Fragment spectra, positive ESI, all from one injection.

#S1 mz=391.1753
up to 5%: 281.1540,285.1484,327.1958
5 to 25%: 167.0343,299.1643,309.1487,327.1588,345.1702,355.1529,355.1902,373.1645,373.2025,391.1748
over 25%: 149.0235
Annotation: C21H27O7+; most likely C21H26O7 as [M+H]+. No structure assigned. Elutes at 408 s.
Peaks: 149.0235 = C8H5O3+; 167.0343 = C8H7O4+; 281.1540 = C19H21O2+; 285.1484 = C18H21O3+; 299.1643 = C19H23O3+ loss of C2H4O4; 309.1487 = C20H21O3+ loss of CH6O4; 327.1588 = C20H23O4+ loss of CH2O2 + H2O; 345.1702 = C20H25O5+ loss of CH2O2; 373.1645 = C21H25O6+ loss of H2O; 391.1748 = precursor

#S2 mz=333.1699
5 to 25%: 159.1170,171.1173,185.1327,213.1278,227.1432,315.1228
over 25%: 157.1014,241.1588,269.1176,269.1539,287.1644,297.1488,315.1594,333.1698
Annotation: Composition C19H25O5+; not identified further. Elutes at 407 s.
Peaks: 157.1014 = C12H13+; 159.1170 = C12H15+; 171.1173 = C13H15+; 185.1327 = C14H17+; 213.1278 = C15H17O+; 227.1432 = C16H19O+; 241.1588 = C17H21O+ loss of C2H4O4; 269.1176 = C17H17O3+ loss of C2H8O2; 269.1539 = C18H21O2+ loss of CH2O2 + H2O; 287.1644 = C18H23O3+ loss of CH2O2; 297.1488 = C19H21O3+ loss of 2 H2O; 315.1594 = C19H23O4+ loss of H2O; 333.1698 = precursor

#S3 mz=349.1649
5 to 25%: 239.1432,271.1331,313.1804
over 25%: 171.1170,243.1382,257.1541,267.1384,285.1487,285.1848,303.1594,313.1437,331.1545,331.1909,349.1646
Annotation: Composition C19H25O6+; not identified further. Elutes at 402 s.
Peaks: 171.1170 = C13H15+; 239.1432 = C17H19O+; 243.1382 = C16H19O2+; 257.1541 = C17H21O2+ loss of C2H4O4; 267.1384 = C18H19O2+ loss of CH6O4; 271.1331 = C17H19O3+ loss of C2H6O3; 285.1487 = C18H21O3+ loss of CH2O2 + H2O; 303.1594 = C18H23O4+ loss of CH2O2; 313.1437 = C19H21O4+ loss of 2 H2O; 331.1545 = C19H23O5+ loss of H2O; 349.1646 = precursor

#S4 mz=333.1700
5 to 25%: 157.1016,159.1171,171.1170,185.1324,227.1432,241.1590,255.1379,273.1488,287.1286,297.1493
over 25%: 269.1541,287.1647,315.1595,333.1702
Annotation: Composition C19H25O5+; not identified further. Elutes at 401 s.
Peaks: 157.1016 = C12H13+; 159.1171 = C12H15+; 171.1170 = C13H15+; 185.1324 = C14H17+; 227.1432 = C16H19O+; 241.1590 = C17H21O+ loss of C2H4O4; 255.1379 = C17H19O2+ loss of C2H6O3; 269.1541 = C18H21O2+ loss of CH2O2 + H2O; 273.1488 = C17H21O3+ loss of C2H4O2; 287.1286 = C17H19O4+ loss of C2H6O; 287.1647 = C18H23O3+ loss of CH2O2; 297.1493 = C19H21O3+ loss of 2 H2O; 315.1595 = C19H23O4+ loss of H2O; 333.1702 = precursor

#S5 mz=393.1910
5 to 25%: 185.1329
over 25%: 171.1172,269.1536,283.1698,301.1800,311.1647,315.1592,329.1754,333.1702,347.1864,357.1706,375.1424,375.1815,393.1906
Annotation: C21H29O7+; most likely C21H28O7 as [M+H]+. No structure assigned. Class: Prenol lipids. Elutes at 402 s.
Peaks: 171.1172 = C13H15+; 185.1329 = C14H17+; 269.1536 = C18H21O2+; 283.1698 = C19H23O2+; 301.1800 = C19H25O3+ loss of C2H4O4; 311.1647 = C20H23O3+ loss of CH6O4; 315.1592 = C19H23O4+ loss of C2H6O3; 329.1754 = C20H25O4+ loss of CH2O2 + H2O; 333.1702 = C19H25O5+ loss of C2H4O2; 347.1864 = C20H27O5+ loss of CH2O2; 357.1706 = C21H25O5+ loss of 2 H2O; 375.1815 = C21H27O6+ loss of H2O; 393.1906 = precursor

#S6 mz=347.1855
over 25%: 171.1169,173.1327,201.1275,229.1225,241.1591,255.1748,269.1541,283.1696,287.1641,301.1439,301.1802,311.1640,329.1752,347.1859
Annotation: Composition C20H27O5+; not identified further. Elutes at 409 s.
Peaks: 171.1169 = C13H15+; 173.1327 = C13H17+; 201.1275 = C14H17O+; 229.1225 = C15H17O2+; 241.1591 = C17H21O+; 255.1748 = C18H23O+ loss of C2H4O4; 269.1541 = C18H21O2+ loss of C2H6O3; 283.1696 = C19H23O2+ loss of CH2O2 + H2O; 287.1641 = C18H23O3+ loss of C2H4O2; 301.1439 = C18H21O4+ loss of C2H6O; 301.1802 = C19H25O3+ loss of CH2O2; 311.1640 = C20H23O3+ loss of 2 H2O; 329.1752 = C20H25O4+ loss of H2O; 347.1859 = precursor

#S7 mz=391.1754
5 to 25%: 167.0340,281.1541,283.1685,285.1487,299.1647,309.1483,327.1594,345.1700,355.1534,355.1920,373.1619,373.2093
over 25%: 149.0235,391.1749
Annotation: Composition C21H27O7+; not identified further. Elutes at 402 s.
Peaks: 149.0235 = C8H5O3+; 167.0340 = C8H7O4+; 281.1541 = C19H21O2+; 283.1685 = C19H23O2+; 285.1487 = C18H21O3+; 299.1647 = C19H23O3+ loss of C2H4O4; 309.1483 = C20H21O3+ loss of CH6O4; 327.1594 = C20H23O4+ loss of CH2O2 + H2O; 345.1700 = C20H25O5+ loss of CH2O2; 355.1534 = C21H23O5+ loss of 2 H2O; 391.1749 = precursor

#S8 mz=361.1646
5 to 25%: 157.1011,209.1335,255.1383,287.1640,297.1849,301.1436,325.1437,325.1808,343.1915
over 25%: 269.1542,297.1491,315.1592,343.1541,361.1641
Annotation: Composition C20H25O6+; not identified further. Elutes at 406 s.
Peaks: 157.1011 = C12H13+; 209.1335 = C16H17+; 255.1383 = C17H19O2+; 269.1542 = C18H21O2+ loss of C2H4O4; 287.1640 = C18H23O3+ loss of C2H2O3; 297.1491 = C19H21O3+ loss of CH2O2 + H2O; 301.1436 = C18H21O4+ loss of C2H4O2; 315.1592 = C19H23O4+ loss of CH2O2; 325.1437 = C20H21O4+ loss of 2 H2O; 343.1541 = C20H23O5+ loss of H2O; 361.1641 = precursor

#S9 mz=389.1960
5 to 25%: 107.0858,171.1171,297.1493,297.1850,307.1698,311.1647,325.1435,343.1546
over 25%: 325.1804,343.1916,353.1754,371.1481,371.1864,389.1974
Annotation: Composition C22H29O6+; not identified further. Elutes at 401 s.
Peaks: 107.0858 = C8H11+; 171.1171 = C13H15+; 297.1493 = C19H21O3+ loss of C3H8O3; 297.1850 = C20H25O2+ loss of C2H4O4; 307.1698 = C21H23O2+ loss of CH6O4; 311.1647 = C20H23O3+ loss of C2H6O3; 325.1435 = C20H21O4+ loss of C2H8O2; 325.1804 = C21H25O3+ loss of CH2O2 + H2O; 343.1546 = C20H23O5+ loss of C2H6O; 343.1916 = C21H27O4+ loss of CH2O2; 353.1754 = C22H25O4+ loss of 2 H2O; 371.1864 = C22H27O5+ loss of H2O; 389.1974 = precursor

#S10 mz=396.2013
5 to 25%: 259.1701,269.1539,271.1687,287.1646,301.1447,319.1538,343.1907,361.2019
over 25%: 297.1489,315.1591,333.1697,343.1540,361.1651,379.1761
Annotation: C20H30NO7+; most likely C20H26O7 as [M+NH4]+. No structure assigned. Elutes at 405 s.
Peaks: 259.1701 = C17H23O2+; 269.1539 = C18H21O2+; 271.1687 = C18H23O2+; 287.1646 = C18H23O3+; 297.1489 = C19H21O3+ loss of CH9NO4; 315.1591 = C19H23O4+ loss of CH7NO3; 319.1538 = C18H23O5+ loss of C2H7NO2; 333.1697 = C19H25O5+ loss of CH5NO2; 343.1540 = C20H23O5+ loss of 2 H2O + NH3; 361.1651 = C20H25O6+ loss of H2O + NH3; 379.1761 = C20H27O7+ loss of NH3

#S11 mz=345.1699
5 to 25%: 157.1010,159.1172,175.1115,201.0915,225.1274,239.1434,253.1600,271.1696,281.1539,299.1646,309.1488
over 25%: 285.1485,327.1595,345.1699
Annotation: Composition C20H25O5+; not identified further. Elutes at 410 s.
Peaks: 157.1010 = C12H13+; 159.1172 = C12H15+; 175.1115 = C12H15O+; 201.0915 = C13H13O2+; 225.1274 = C16H17O+; 239.1434 = C17H19O+; 271.1696 = C18H23O2+ loss of C2H2O3; 281.1539 = C19H21O2+ loss of CH2O2 + H2O; 285.1485 = C18H21O3+ loss of C2H4O2; 299.1646 = C19H23O3+ loss of CH2O2; 309.1488 = C20H21O3+ loss of 2 H2O; 327.1595 = C20H23O4+ loss of H2O; 345.1699 = precursor

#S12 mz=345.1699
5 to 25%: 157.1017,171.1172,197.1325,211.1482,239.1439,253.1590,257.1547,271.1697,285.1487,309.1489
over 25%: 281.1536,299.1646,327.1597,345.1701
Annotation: Composition C20H25O5+; not identified further. Elutes at 404 s.
Peaks: 157.1017 = C12H13+; 171.1172 = C13H15+; 197.1325 = C15H17+; 211.1482 = C16H19+; 239.1439 = C17H19O+; 253.1590 = C18H21O+ loss of C2H4O4; 257.1547 = C17H21O2+ loss of C3H4O3; 271.1697 = C18H23O2+ loss of C2H2O3; 281.1536 = C19H21O2+ loss of CH2O2 + H2O; 285.1487 = C18H21O3+ loss of C2H4O2; 299.1646 = C19H23O3+ loss of CH2O2; 309.1489 = C20H21O3+ loss of 2 H2O; 327.1597 = C20H23O4+ loss of H2O; 345.1701 = precursor

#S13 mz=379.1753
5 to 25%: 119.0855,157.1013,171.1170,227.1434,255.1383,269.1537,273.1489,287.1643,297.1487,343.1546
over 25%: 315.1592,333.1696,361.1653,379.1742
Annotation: Composition C20H27O7+; not identified further. Elutes at 401 s.
Peaks: 119.0855 = C9H11+; 157.1013 = C12H13+; 171.1170 = C13H15+; 227.1434 = C16H19O+; 255.1383 = C17H19O2+; 269.1537 = C18H21O2+; 273.1489 = C17H21O3+; 287.1643 = C18H23O3+ loss of C2H4O4; 297.1487 = C19H21O3+ loss of CH6O4; 315.1592 = C19H23O4+ loss of CH2O2 + H2O; 333.1696 = C19H25O5+ loss of CH2O2; 343.1546 = C20H23O5+ loss of 2 H2O; 361.1653 = C20H25O6+ loss of H2O; 379.1742 = precursor

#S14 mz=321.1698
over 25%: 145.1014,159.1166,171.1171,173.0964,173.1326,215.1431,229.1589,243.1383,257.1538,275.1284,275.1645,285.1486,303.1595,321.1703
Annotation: Composition C18H25O5+; not identified further. Elutes at 409 s.
Peaks: 145.1014 = C11H13+; 159.1166 = C12H15+; 171.1171 = C13H15+; 173.0964 = C12H13O+; 173.1326 = C13H17+; 215.1431 = C15H19O+; 229.1589 = C16H21O+ loss of C2H4O4; 243.1383 = C16H19O2+ loss of C2H6O3; 257.1538 = C17H21O2+ loss of CH2O2 + H2O; 275.1284 = C16H19O4+ loss of C2H6O; 275.1645 = C17H23O3+ loss of CH2O2; 285.1486 = C18H21O3+ loss of 2 H2O; 303.1595 = C18H23O4+ loss of H2O; 321.1703 = precursor

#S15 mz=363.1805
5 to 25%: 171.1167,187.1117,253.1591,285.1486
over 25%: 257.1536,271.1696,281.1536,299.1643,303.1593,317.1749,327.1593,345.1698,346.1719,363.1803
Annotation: Composition C20H27O6+; not identified further. Elutes at 410 s.
Peaks: 171.1167 = C13H15+; 187.1117 = C13H15O+; 253.1591 = C18H21O+; 257.1536 = C17H21O2+; 271.1696 = C18H23O2+ loss of C2H4O4; 281.1536 = C19H21O2+ loss of CH6O4; 285.1486 = C18H21O3+ loss of C2H6O3; 299.1643 = C19H23O3+ loss of CH2O2 + H2O; 303.1593 = C18H23O4+ loss of C2H4O2; 317.1749 = C19H25O4+ loss of CH2O2; 327.1593 = C20H23O4+ loss of 2 H2O; 345.1698 = C20H25O5+ loss of H2O; 363.1803 = precursor

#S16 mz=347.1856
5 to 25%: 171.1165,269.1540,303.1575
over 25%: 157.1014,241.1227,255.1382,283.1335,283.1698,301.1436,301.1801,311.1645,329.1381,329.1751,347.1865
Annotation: Composition C20H27O5+; not identified further. Elutes at 402 s.
Peaks: 157.1014 = C12H13+; 171.1165 = C13H15+; 241.1227 = C16H17O2+; 255.1382 = C17H19O2+ loss of C3H8O3; 269.1540 = C18H21O2+ loss of C2H6O3; 283.1335 = C18H19O3+ loss of C2H8O2; 283.1698 = C19H23O2+ loss of CH2O2 + H2O; 301.1436 = C18H21O4+ loss of C2H6O; 301.1801 = C19H25O3+ loss of CH2O2; 311.1645 = C20H23O3+ loss of 2 H2O; 329.1751 = C20H25O4+ loss of H2O; 347.1865 = precursor

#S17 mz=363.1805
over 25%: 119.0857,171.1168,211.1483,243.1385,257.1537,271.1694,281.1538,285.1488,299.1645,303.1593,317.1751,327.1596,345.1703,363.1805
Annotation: C20H27O6+; most likely C20H26O6 as [M+H]+. No structure assigned. Elutes at 404 s.
Peaks: 119.0857 = C9H11+; 171.1168 = C13H15+; 211.1483 = C16H19+; 243.1385 = C16H19O2+; 257.1537 = C17H21O2+; 271.1694 = C18H23O2+ loss of C2H4O4; 281.1538 = C19H21O2+ loss of CH6O4; 285.1488 = C18H21O3+ loss of C2H6O3; 299.1645 = C19H23O3+ loss of CH2O2 + H2O; 303.1593 = C18H23O4+ loss of C2H4O2; 317.1751 = C19H25O4+ loss of CH2O2; 327.1596 = C20H23O4+ loss of 2 H2O; 345.1703 = C20H25O5+ loss of H2O; 363.1805 = precursor

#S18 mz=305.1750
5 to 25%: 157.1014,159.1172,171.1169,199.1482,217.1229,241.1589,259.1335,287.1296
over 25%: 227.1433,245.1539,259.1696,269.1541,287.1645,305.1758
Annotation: Composition C18H25O4+; not identified further. Elutes at 400 s.
Peaks: 157.1014 = C12H13+; 159.1172 = C12H15+; 171.1169 = C13H15+; 199.1482 = C15H19+; 217.1229 = C14H17O2+ loss of C4H8O2; 227.1433 = C16H19O+ loss of C2H6O3; 241.1589 = C17H21O+ loss of CH2O2 + H2O; 245.1539 = C16H21O2+ loss of C2H4O2; 259.1335 = C16H19O3+ loss of C2H6O; 259.1696 = C17H23O2+ loss of CH2O2; 269.1541 = C18H21O2+ loss of 2 H2O; 287.1645 = C18H23O3+ loss of H2O; 305.1758 = precursor

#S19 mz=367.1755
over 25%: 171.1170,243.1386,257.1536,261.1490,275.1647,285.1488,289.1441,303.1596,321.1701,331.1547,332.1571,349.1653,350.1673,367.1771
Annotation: C19H27O7+; most likely C19H26O7 as [M+H]+. No structure assigned. Elutes at 401 s.
Peaks: 171.1170 = C13H15+; 243.1386 = C16H19O2+; 257.1536 = C17H21O2+; 261.1490 = C16H21O3+; 275.1647 = C17H23O3+ loss of C2H4O4; 285.1488 = C18H21O3+ loss of CH6O4; 289.1441 = C17H21O4+ loss of C2H6O3; 303.1596 = C18H23O4+ loss of CH2O2 + H2O; 321.1701 = C18H25O5+ loss of CH2O2; 331.1547 = C19H23O5+ loss of 2 H2O; 349.1653 = C19H25O6+ loss of H2O; 367.1771 = precursor

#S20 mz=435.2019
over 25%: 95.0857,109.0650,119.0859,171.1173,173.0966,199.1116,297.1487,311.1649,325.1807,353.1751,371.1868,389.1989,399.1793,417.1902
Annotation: Unknown. Elutes at 403 s.

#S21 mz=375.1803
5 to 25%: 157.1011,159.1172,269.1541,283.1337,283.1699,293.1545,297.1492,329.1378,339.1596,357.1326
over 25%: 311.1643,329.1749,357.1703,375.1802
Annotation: Composition C21H27O6+; not identified further. Elutes at 405 s.
Peaks: 157.1011 = C12H13+; 159.1172 = C12H15+; 269.1541 = C18H21O2+; 283.1337 = C18H19O3+ loss of C3H8O3; 283.1699 = C19H23O2+ loss of C2H4O4; 293.1545 = C20H21O2+ loss of CH6O4; 297.1492 = C19H21O3+ loss of C2H6O3; 311.1643 = C20H23O3+ loss of CH2O2 + H2O; 329.1378 = C19H21O5+ loss of C2H6O; 329.1749 = C20H25O4+ loss of CH2O2; 339.1596 = C21H23O4+ loss of 2 H2O; 357.1703 = C21H25O5+ loss of H2O; 375.1802 = precursor

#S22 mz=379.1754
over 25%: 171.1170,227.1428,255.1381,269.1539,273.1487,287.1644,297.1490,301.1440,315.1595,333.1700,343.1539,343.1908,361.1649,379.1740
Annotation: Composition C20H27O7+; not identified further. Elutes at 407 s.
Peaks: 171.1170 = C13H15+; 227.1428 = C16H19O+; 255.1381 = C17H19O2+; 269.1539 = C18H21O2+; 273.1487 = C17H21O3+; 287.1644 = C18H23O3+ loss of C2H4O4; 297.1490 = C19H21O3+ loss of CH6O4; 301.1440 = C18H21O4+ loss of C2H6O3; 315.1595 = C19H23O4+ loss of CH2O2 + H2O; 333.1700 = C19H25O5+ loss of CH2O2; 343.1539 = C20H23O5+ loss of 2 H2O; 361.1649 = C20H25O6+ loss of H2O; 379.1740 = precursor

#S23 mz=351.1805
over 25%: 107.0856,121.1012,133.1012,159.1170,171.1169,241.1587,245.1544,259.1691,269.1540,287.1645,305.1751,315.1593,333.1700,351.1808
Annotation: C19H27O6+; most likely C19H26O6 as [M+H]+. No structure assigned. Elutes at 408 s.
Peaks: 107.0856 = C8H11+; 121.1012 = C9H13+; 133.1012 = C10H13+; 159.1170 = C12H15+; 171.1169 = C13H15+; 241.1587 = C17H21O+; 245.1544 = C16H21O2+; 259.1691 = C17H23O2+ loss of C2H4O4; 269.1540 = C18H21O2+ loss of CH6O4; 287.1645 = C18H23O3+ loss of CH2O2 + H2O; 305.1751 = C18H25O4+ loss of CH2O2; 315.1593 = C19H23O4+ loss of 2 H2O; 333.1700 = C19H25O5+ loss of H2O; 351.1808 = precursor

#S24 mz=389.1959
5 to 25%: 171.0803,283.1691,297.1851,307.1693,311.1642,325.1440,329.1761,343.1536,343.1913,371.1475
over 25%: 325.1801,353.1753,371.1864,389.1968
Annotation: Composition C22H29O6+; not identified further. Elutes at 410 s.
Peaks: 171.0803 = C12H11O+; 283.1691 = C19H23O2+; 297.1851 = C20H25O2+ loss of C2H4O4; 307.1693 = C21H23O2+ loss of CH6O4; 311.1642 = C20H23O3+ loss of C2H6O3; 325.1440 = C20H21O4+ loss of C2H8O2; 325.1801 = C21H25O3+ loss of CH2O2 + H2O; 343.1536 = C20H23O5+ loss of C2H6O; 343.1913 = C21H27O4+ loss of CH2O2; 353.1753 = C22H25O4+ loss of 2 H2O; 371.1864 = C22H27O5+ loss of H2O; 389.1968 = precursor

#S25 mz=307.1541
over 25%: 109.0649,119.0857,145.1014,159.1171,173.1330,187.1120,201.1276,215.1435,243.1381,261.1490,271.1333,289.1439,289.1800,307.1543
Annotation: Composition C17H23O5+; not identified further. Elutes at 406 s.
Peaks: 109.0649 = C7H9O+; 119.0857 = C9H11+; 145.1014 = C11H13+; 159.1171 = C12H15+; 173.1330 = C13H17+; 187.1120 = C13H15O+; 201.1276 = C14H17O+; 215.1435 = C15H19O+ loss of C2H4O4; 243.1381 = C16H19O2+ loss of CH2O2 + H2O; 261.1490 = C16H21O3+ loss of CH2O2; 271.1333 = C17H19O3+ loss of 2 H2O; 289.1439 = C17H21O4+ loss of H2O; 307.1543 = precursor

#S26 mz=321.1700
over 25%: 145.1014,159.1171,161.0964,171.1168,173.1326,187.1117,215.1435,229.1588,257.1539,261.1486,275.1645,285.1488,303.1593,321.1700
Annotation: Composition C18H25O5+; not identified further. Elutes at 403 s.
Peaks: 145.1014 = C11H13+; 159.1171 = C12H15+; 161.0964 = C11H13O+; 171.1168 = C13H15+; 173.1326 = C13H17+; 187.1117 = C13H15O+; 215.1435 = C15H19O+; 229.1588 = C16H21O+ loss of C2H4O4; 257.1539 = C17H21O2+ loss of CH2O2 + H2O; 261.1486 = C16H21O3+ loss of C2H4O2; 275.1645 = C17H23O3+ loss of CH2O2; 285.1488 = C18H21O3+ loss of 2 H2O; 303.1593 = C18H23O4+ loss of H2O; 321.1700 = precursor

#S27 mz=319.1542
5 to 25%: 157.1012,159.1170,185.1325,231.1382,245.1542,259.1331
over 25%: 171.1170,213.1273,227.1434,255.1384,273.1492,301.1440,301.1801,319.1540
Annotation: Composition C18H23O5+; not identified further. Elutes at 406 s.
Peaks: 157.1012 = C12H13+; 159.1170 = C12H15+; 171.1170 = C13H15+; 185.1325 = C14H17+; 213.1273 = C15H17O+; 227.1434 = C16H19O+ loss of C2H4O4; 231.1382 = C15H19O2+ loss of C3H4O3; 245.1542 = C16H21O2+ loss of C2H2O3; 255.1384 = C17H19O2+ loss of CH2O2 + H2O; 259.1331 = C16H19O3+ loss of C2H4O2; 273.1492 = C17H21O3+ loss of CH2O2; 301.1440 = C18H21O4+ loss of H2O; 319.1540 = precursor

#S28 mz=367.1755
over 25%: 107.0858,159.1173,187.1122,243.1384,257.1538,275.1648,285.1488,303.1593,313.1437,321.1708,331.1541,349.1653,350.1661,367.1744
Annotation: C19H27O7+; most likely C19H26O7 as [M+H]+. No structure assigned. Elutes at 407 s.
Peaks: 107.0858 = C8H11+; 159.1173 = C12H15+; 187.1122 = C13H15O+; 243.1384 = C16H19O2+; 257.1538 = C17H21O2+; 275.1648 = C17H23O3+ loss of C2H4O4; 285.1488 = C18H21O3+ loss of CH6O4; 303.1593 = C18H23O4+ loss of CH2O2 + H2O; 313.1437 = C19H21O4+ loss of 3 H2O; 321.1708 = C18H25O5+ loss of CH2O2; 331.1541 = C19H23O5+ loss of 2 H2O; 349.1653 = C19H25O6+ loss of H2O; 367.1744 = precursor

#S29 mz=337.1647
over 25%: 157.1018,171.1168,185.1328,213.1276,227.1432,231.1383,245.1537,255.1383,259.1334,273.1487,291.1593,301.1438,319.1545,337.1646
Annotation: C18H25O6+; most likely C18H24O6 as [M+H]+. No structure assigned. Elutes at 406 s.
Peaks: 157.1018 = C12H13+; 171.1168 = C13H15+; 185.1328 = C14H17+; 213.1276 = C15H17O+; 227.1432 = C16H19O+; 231.1383 = C15H19O2+; 245.1537 = C16H21O2+ loss of C2H4O4; 255.1383 = C17H19O2+ loss of CH6O4; 259.1334 = C16H19O3+ loss of C2H6O3; 273.1487 = C17H21O3+ loss of CH2O2 + H2O; 291.1593 = C17H23O4+ loss of CH2O2; 301.1438 = C18H21O4+ loss of 2 H2O; 319.1545 = C18H23O5+ loss of H2O; 337.1646 = precursor

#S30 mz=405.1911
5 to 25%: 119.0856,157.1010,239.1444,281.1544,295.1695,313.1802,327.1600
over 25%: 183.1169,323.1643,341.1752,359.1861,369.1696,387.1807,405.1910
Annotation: C22H29O7+; most likely C22H28O7 as [M+H]+. No structure assigned. Elutes at 407 s.
Peaks: 119.0856 = C9H11+; 157.1010 = C12H13+; 183.1169 = C14H15+; 281.1544 = C19H21O2+; 295.1695 = C20H23O2+; 313.1802 = C20H25O3+ loss of C2H4O4; 323.1643 = C21H23O3+ loss of CH6O4; 327.1600 = C20H23O4+ loss of C2H6O3; 341.1752 = C21H25O4+ loss of CH2O2 + H2O; 359.1861 = C21H27O5+ loss of CH2O2; 369.1696 = C22H25O5+ loss of 2 H2O; 387.1807 = C22H27O6+ loss of H2O; 405.1910 = precursor

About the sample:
Source given for the study: environmental samples
MS platform: Q Exactive
Latitude and longitude as deposited: 18.50 N, 108.50 W
Material: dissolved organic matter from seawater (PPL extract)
Extract: solid phase extraction (PPL), methanol
Setting: AMZ
Method: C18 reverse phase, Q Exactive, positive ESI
Dataset: Lab ETNP 2017 and 2018
